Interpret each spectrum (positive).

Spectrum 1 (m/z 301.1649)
(59.0494,0.19) [C3H7O+]
(81.0699,1.00) [C6H9+]
(93.0698,0.28) [C7H9+]
(95.0855,0.07) [C7H11+]
(97.0646,0.08) [C6H9O+]
(105.0700,0.08) [C8H9+ loss of C7H16O6]
(120.8708,0.06)
(121.1012,0.92) [C9H13+ loss of C6H12O6]
(139.1114,0.40) [C9H15O+ loss of C6H10O5]
(181.1222,0.24) [C11H17O2+ loss of C4H8O4]
(215.9562,0.06)
Interpretation: Ion formula C15H25O6+; adduct and structure open. It comes off at 320 s.
Chance of each structure for C15H24O6 [M+H]+: [3,5-bis(acetyloxymethyl)cyclohexyl]methyl acetate, CC(=O)OCC1CC(COC(C)=O)CC(COC(C)=O)C1 (0.15); CC(=O)OC1C(C)C(C)C(OC(C)=O)C(OC(C)=O)C1C (0.07); CC(=O)OCC1CC(OC(C)=O)C(C)C(C)C1OC(C)=O (0.05); none of these (0.73)

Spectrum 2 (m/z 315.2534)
(55.0545,0.13) [C4H7+]
(57.0701,0.10) [C4H9+ (*CCCC)]
(67.0544,0.11) [C5H7+]
(69.0699,0.37) [C5H9+]
(79.0542,0.13) [C6H7+]
(81.0699,0.26) [C6H9+]
(83.0492,0.07) [C5H7O+]
(87.9046,0.04)
(93.0697,0.24) [C7H9+]
(95.0856,0.15) [C7H11+]
(97.0646,0.14) [C6H9O+]
(97.1011,0.19) [C7H13+]
(107.0856,0.07) [C8H11+]
(111.1170,0.11) [C8H15+]
(121.1013,0.49) [C9H13+ loss of C9H22O4]
(138.0882,0.04)
(139.1115,0.56) [C9H15O+ loss of C9H20O3]
(149.0962,0.10) [C10H13O+ loss of C8H22O3]
(157.1224,0.07) [C9H17O2+ (*CCCCC(=O)OCCCC)]
(185.1183,0.05)
(203.1280,1.00) [C10H19O4+ loss of C8H16]
(259.1901,0.47) [C14H27O4+ (*OC(=O)CCCCCCCCC(=O)OCCCC)]
Interpretation: Level 2: Dibutyl sebacate | C18H34O4 | [M+H]+ | CCCCOC(=O)CCCCCCCCC(=O)OCCCC Isomers are not excluded. It comes off at 323 s.

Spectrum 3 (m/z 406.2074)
(67.0543,0.19) [C5H7+]
(79.0542,0.20) [C6H7+]
(91.0541,0.21) [C7H7+]
(95.0492,0.35) [C6H7O+]
(105.0699,0.24) [C8H9+]
(107.0855,0.35) [C8H11+]
(131.0856,0.92) [C10H11+]
(140.8333,0.06)
(149.0962,1.00) [C10H13O+]
(193.1383,0.04)
(209.1160,0.23)
(226.0298,0.05)
(269.1379,0.45) [C14H21O5+ loss of C4H11NO4]
Interpretation: Likely formula C18H28O9 ([M+NH4]+, ion C18H32NO9+). It comes off at 323 s.
Chance of each structure for C18H28O9 [M+NH4]+: CC(=O)OCC(OC(C)=O)C1(C)CCC(C(C)(COC(C)=O)OC(C)=O)O1 (0.11); none of these (0.89)

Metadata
Sample origin: Homo sapiens
Instrument: Q Exactive
Sample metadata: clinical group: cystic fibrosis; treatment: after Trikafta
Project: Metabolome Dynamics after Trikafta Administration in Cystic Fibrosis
Tags: Cystic fibrosis, TRIKAFTA
